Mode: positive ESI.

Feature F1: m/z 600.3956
89.0604 35
103.0758 999 C5H11O2+
111.0445 39
117.0915 58 C6H13O2+
147.1017 130 C7H15O3+
161.1173 111 C8H17O3+
169.0861 42 C9H13O3+
257.1747 90 C14H25O4+
347.2065 38
405.2478 49
C28H58NO12+; most likely C28H54O12 as [M+NH4]+. No structure assigned. Confidence 0.97. Elutes at 9.0 min.

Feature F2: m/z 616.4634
87.0447 38
89.0603 148 C4H9O2+
97.0654 46 C6H9O+
99.0810 58 C6H11O+
101.0965 63 C6H13O+
115.0757 195 C6H11O2+
117.0913 999 C6H13O2+
133.0860 85
175.1330 450 C9H19O3+
199.1329 82 C11H19O3+
233.1748 205 C12H25O4+
291.2172 46 C15H31O5+
[M+NH4]+ of C30H62O11: PPG (10), CC(O)COC(C)COC(C)COC(C)COC(C)COC(C)COC(C)COC(C)COC(C)COC(C)CO, or an isomer much like it. Likely class: Organooxygen compounds. Confidence 0.92. Elutes at 9.1 min.
Possible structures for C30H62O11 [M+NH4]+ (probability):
PPG (10), CC(O)COC(C)COC(C)COC(C)COC(C)COC(C)COC(C)COC(C)COC(C)COC(C)CO, p=0.47
CC(O)COC(C)COC(C)COC(C)COC(C)COCC(C)OCC(C)OCC(C)OCC(C)OCC(C)O, p=0.10
something else, p=0.43

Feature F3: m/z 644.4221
87.0447 30
89.0602 61 C4H9O2+
103.0758 999 C5H11O2+
111.0445 38
117.0915 74 C6H13O2+
147.1017 288 C7H15O3+
161.1176 77 C8H17O3+
169.0861 31
199.1330 37
257.1750 108 C14H25O4+
405.2486 31
C30H62NO13+; most likely C30H58O13 as [M+NH4]+. No structure assigned. Likely class: Organooxygen compounds. Confidence 0.94. Elutes at 9.1 min.

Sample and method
Source given for the study: environmental samples
Acquired on: Q Exactive
Preparation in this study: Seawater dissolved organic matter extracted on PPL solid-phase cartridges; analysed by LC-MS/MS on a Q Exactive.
Sample: setting: coastal survey (MBHUI); material: seawater dissolved organic matter (PPL extract); extract: PPL solid phase extraction
Project: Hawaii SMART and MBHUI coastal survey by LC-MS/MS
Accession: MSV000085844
